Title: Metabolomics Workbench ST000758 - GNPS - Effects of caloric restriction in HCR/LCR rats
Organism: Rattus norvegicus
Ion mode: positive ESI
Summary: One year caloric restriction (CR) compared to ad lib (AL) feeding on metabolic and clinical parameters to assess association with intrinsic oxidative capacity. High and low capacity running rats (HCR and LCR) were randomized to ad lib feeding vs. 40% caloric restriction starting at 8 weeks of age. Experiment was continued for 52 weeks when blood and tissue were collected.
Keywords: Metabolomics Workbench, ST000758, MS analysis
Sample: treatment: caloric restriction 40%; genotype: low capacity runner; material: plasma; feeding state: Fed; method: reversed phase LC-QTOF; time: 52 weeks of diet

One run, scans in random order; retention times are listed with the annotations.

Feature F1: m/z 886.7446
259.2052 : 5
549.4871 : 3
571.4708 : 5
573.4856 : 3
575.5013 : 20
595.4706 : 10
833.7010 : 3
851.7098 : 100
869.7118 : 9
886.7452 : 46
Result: Main product ions: 851.7098 C55H95O6+, 575.5013 C37H67O4+, 571.4708 C37H63O4+. Tentative composition C55H100NO7+. tR 8.96 min.

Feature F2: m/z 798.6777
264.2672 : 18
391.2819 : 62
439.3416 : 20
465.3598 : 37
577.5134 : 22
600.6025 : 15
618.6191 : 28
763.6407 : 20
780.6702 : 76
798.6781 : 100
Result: Main product ions: 780.6702 C47H90NO7+, 763.6407 C47H87O7+, 618.6191 C41H80NO2+. Lipid HexCer 41:1;O2 (C47H91NO8, [M+H]+); chains and positions are not fixed. Confidence 0.91. tR 8.23 min.

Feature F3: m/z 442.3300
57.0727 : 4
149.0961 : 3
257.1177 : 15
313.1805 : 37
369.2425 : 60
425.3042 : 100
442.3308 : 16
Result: Fragment formulas: 425.3042 C28H41O3+, 369.2425 C24H33O3+, 313.1805 C20H25O3+, 257.1177 C16H17O3+. Ion formula C28H44NO3+; adduct and structure open. Confidence 0.98. tR 5.15 min.

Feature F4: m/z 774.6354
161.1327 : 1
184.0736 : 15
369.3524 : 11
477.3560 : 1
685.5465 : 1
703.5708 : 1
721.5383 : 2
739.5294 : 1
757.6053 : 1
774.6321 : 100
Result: Assigned ions: 369.3524 C27H45+, 184.0736 C5H15NO4P+. [M+H]+ of PC O-36:1, C44H88NO7P (rule-based lipid annotation). tR 7.73 min.

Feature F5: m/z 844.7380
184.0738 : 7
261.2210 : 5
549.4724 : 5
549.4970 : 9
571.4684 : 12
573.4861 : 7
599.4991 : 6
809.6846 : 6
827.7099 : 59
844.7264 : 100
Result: Peaks explained: 827.7099 C53H95O6+, 573.4861 C37H65O4+, 261.2210 C18H29O+. Tentative composition C53H98NO6+. tR 9.04 min.

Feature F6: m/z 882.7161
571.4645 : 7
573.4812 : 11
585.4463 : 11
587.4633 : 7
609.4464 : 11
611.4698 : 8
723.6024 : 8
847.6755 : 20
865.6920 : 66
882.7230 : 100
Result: Ion formula C53H97NNaO7+; adduct and structure open. This ion alone may not settle the call. Confidence 0.93. tR 8.76 min.

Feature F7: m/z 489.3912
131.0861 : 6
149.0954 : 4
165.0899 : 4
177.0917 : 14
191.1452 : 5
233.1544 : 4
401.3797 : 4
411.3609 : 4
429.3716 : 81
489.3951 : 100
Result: Peaks explained: 429.3716 C29H49O2+, 401.3797 C28H49O+, 177.0917 C11H13O2+, 131.0861 C10H11+. Ion formula C31H53O4+; adduct and structure open. Confidence 0.98. tR 5.73 min.

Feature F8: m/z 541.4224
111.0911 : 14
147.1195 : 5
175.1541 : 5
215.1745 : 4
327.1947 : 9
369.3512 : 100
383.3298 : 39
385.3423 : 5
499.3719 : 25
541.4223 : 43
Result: Ion formula C35H57O4+; adduct and structure open. Likely class: Steroids and steroid derivatives. Confidence 0.98. tR 5.45 min.

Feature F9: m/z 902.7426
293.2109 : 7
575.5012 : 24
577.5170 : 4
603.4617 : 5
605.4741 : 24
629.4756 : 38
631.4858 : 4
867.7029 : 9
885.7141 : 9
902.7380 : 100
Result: Peaks explained: 885.7141 C55H97O8+, 629.4756 C39H65O6+, 575.5012 C37H67O4+, 293.2109 C18H29O3+. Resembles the [M+NH4]+ spectrum of TG 50:4 (m/z 844.7389); the precursor differs by +C2H2O2. Ion C55H100NO8+, neutral C55H96O8. The scaffold is a hypothesis. tR 8.79 min.

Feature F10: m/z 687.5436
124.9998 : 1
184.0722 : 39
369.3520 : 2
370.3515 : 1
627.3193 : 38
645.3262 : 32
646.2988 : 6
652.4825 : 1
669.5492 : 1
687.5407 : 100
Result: Level 3: SM 33:2;O2 | C38H75N2O6P | [M+H]+. tR 4.90 min.

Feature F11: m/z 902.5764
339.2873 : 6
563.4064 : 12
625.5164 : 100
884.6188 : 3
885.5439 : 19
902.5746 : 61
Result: phosphatidylinositol; PI 38:5; C47H81O13P; [M+NH4]+. Only the total of carbons and double bonds is known. tR 5.39 min.

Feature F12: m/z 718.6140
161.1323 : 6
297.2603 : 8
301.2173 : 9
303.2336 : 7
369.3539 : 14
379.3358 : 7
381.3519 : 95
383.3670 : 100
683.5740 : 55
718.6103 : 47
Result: Assigned ions: 683.5740 C48H75O2+, 383.3670 C28H47+, 381.3519 C28H45+, 369.3539 C27H45+. C48H80NO3+; most likely C48H76O3 as [M+NH4]+. No structure assigned. Likely class: Steroids and steroid derivatives. Confidence 0.90. tR 9.12 min.

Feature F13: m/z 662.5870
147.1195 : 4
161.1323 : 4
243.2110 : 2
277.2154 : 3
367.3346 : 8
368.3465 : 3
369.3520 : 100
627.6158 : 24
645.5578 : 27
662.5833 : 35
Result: Fragment formulas: 645.5578 C45H73O2+, 369.3520 C27H45+, 367.3346 C27H43+. cholesteryl ester; CE 18:4; C45H72O2; [M+NH4]+. tR 9.11 min.

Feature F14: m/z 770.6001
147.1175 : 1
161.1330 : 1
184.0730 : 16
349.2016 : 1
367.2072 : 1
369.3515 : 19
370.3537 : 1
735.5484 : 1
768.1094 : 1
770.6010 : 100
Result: Peaks explained: 369.3515 C27H45+, 184.0730 C5H15NO4P+. Level 3: PC O-36:3 | C44H84NO7P | [M+H]+. tR 6.85 min.

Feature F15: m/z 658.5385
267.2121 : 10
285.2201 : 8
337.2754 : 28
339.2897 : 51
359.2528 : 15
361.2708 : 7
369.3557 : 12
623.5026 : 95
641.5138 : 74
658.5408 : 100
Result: Assigned ions: 641.5138 C41H69O5+, 623.5026 C41H67O4+, 339.2897 C21H39O3+, 337.2754 C21H37O3+. Fragments are those of a diacylglycerol. Mass fits DG 38:6, C41H68O5, as [M+NH4]+. tR 7.36 min.

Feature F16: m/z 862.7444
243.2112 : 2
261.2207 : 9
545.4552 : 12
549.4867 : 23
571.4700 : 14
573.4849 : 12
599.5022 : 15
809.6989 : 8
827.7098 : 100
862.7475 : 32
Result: Main product ions: 827.7098 C53H95O6+, 573.4849 C37H65O4+, 549.4867 C35H65O4+. C53H100NO7+; most likely C53H96O7 as [M+NH4]+. No structure assigned. Confidence 0.94. tR 8.96 min.

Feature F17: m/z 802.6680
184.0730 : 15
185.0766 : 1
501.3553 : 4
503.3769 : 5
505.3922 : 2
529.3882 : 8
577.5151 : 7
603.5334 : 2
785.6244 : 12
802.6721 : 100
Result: Level 3: PC O-38:1 | C46H92NO7P | [M+H]+. Only the total of carbons and double bonds is known. tR 8.40 min.

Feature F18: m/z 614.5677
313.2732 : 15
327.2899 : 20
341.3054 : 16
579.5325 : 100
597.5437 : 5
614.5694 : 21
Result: Main product ions: 579.5325 C37H71O4+, 341.3054 C21H41O3+, 327.2899 C20H39O3+, 313.2732 C19H37O3+. Fragments are those of a diacylglycerol. Mass fits DG 34:0, C37H72O5, as [M+NH4]+. tR 8.43 min.

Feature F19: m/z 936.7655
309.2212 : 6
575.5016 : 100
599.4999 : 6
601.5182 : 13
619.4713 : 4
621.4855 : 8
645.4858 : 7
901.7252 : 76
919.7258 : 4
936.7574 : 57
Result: Ion formula C57H103NNaO7+; adduct and structure open. This ion alone may not settle the call. Confidence 0.92. tR 9.09 min.

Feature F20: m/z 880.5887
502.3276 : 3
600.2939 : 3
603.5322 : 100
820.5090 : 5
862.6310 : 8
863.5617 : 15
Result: Fragments: 863.5617 C45H84O13P+, 603.5322 C39H71O4+. Level 3: PI 36:2 | C45H83O13P | [M+NH4]+. tR 5.94 min.

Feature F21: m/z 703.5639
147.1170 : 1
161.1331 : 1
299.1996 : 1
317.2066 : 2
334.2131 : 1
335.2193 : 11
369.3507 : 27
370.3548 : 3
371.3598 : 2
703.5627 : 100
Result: Lipid CE 18:2;O2 (C45H76O4, [M+Na]+); chains and positions are not fixed. This ion alone may not settle the call. Confidence 0.91. tR 8.65 min.

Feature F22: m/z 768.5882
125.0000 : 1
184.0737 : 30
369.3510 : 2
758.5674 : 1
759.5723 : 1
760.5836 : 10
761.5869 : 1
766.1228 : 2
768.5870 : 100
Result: Assigned ions: 369.3510 C27H45+, 184.0737 C5H15NO4P+. Level 3: PC O-36:4 | C44H82NO7P | [M+H]+. tR 6.69 min.

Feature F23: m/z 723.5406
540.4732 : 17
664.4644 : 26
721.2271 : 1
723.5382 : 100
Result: C39H77N2NaO6P+; most likely C39H77N2O6P as [M+Na]+. No structure assigned. Likely class: Sphingolipids. Confidence 0.97. tR 5.32 min.

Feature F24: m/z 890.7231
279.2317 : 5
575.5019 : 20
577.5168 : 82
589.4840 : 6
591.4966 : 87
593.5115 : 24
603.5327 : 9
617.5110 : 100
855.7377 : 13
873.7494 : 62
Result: Fragment formulas: 617.5110 C39H69O5+, 591.4966 C37H67O5+. Tentative composition C57H96NO6+. tR 9.60 min.

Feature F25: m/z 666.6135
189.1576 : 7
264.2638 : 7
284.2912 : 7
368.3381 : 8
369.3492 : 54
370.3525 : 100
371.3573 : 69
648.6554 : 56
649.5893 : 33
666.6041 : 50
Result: Precursor ion composition C45H80NO2+; no structure assigned. tR 9.19 min.

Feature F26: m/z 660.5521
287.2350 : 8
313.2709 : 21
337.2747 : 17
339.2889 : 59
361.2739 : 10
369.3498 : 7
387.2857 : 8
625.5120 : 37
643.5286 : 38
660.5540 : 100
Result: Main product ions: 643.5286 C41H71O5+, 369.3498 C27H45+, 361.2739 C23H37O3+, 339.2889 C21H39O3+, 337.2747 C21H37O3+. Ion formula C41H74NO5+; adduct and structure open. Likely class: Glycerolipids. Confidence 1.00. tR 7.61 min.

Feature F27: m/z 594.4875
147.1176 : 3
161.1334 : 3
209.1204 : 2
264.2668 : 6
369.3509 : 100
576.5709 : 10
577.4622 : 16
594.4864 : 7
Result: Main product ions: 577.4622 C39H61O3+, 369.3509 C27H45+. C39H64NO3+; most likely C39H60O3 as [M+NH4]+. No structure assigned. Likely class: Steroids and steroid derivatives. Confidence 0.98. tR 8.05 min.
Chance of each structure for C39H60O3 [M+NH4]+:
21% CC(C)CCCC(C)C1CCC2C3CC=C4CC(OC(=O)CCCCCOc5ccccc5)CCC4(C)C3CCC12C
19% CCCCCOc1ccc(C(=O)OC2CCC3(C)C(=CCC4C3CCC3(C)C(C(C)CCCC(C)C)CCC43)C2)cc1
14% CCCCCCCCC1CCC2C3CC=C4CC(OC(=O)Oc5ccc(CCCCC)cc5)CCC4(C)C3CCC12C
46% not listed

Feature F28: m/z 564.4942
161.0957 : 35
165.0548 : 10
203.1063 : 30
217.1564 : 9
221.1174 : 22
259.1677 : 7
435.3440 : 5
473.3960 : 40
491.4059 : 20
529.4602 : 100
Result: Assigned ions: 529.4602 C35H61O3+, 221.1174 C13H17O3+, 203.1063 C13H15O2+, 161.0957 C11H13O+. C35H66NO4+; most likely C35H62O4 as [M+NH4]+. No structure assigned. Likely class: Fatty Acyls. Confidence 0.99. tR 7.43 min.
Chance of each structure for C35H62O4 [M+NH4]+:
32% CCCCCCCCCCCCCCCCCCOC(=O)CC(O)c1cc(C(C)(C)C)c(O)c(C(C)(C)C)c1
4% CCCCCCCCCCCCCCCCCCOC(=O)C(CO)c1cc(C(C)(C)C)c(O)c(C(C)(C)C)c1
4% CCCCCCCCCCCCCCCCCCOC(=O)C(O)Cc1cc(C(C)(C)C)c(O)c(C(C)(C)C)c1
4% CCCCCCCCCCCCCCCCCCOC(=O)CCc1cc(C(C)(C)C)c(OO)c(C(C)(C)C)c1
56% not listed

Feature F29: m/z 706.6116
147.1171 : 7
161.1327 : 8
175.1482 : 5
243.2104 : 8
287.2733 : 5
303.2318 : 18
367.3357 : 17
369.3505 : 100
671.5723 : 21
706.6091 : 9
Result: Main product ions: 369.3505 C27H45+, 303.2318 C20H31O2+. Ion formula C47H80NO3+; adduct and structure open. Likely class: Steroids and steroid derivatives. Confidence 1.00. tR 9.20 min.

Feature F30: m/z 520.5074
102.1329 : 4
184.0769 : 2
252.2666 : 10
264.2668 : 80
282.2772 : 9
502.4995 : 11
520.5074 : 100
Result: Lipid: Cer 18:1;O2/16:0 (C34H67NO3, [M+H-H2O]+). Double-bond positions are not determined. tR 9.53 min.

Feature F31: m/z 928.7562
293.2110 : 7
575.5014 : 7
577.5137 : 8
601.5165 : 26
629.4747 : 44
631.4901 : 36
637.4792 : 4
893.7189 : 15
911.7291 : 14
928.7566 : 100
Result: Ion formula C55H103NNaO8+; adduct and structure open. This ion alone may not settle the call. Confidence 0.95. tR 8.80 min.

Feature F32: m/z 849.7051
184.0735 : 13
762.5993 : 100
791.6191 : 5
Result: Fragments: 762.5993 C42H85NO8P+, 184.0735 C5H15NO4P+. Ion formula C47H98N2O8P+; adduct and structure open. Confidence 0.96. tR 7.25 min.

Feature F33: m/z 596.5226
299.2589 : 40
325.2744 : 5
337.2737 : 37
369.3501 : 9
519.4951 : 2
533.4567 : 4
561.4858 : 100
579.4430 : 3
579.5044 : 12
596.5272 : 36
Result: Main product ions: 561.4858 C36H65O4+, 299.2589 C18H35O3+. diacylglycerol; DG 15:0_18:2; C36H66O5; [M+NH4]+. tR 7.35 min.
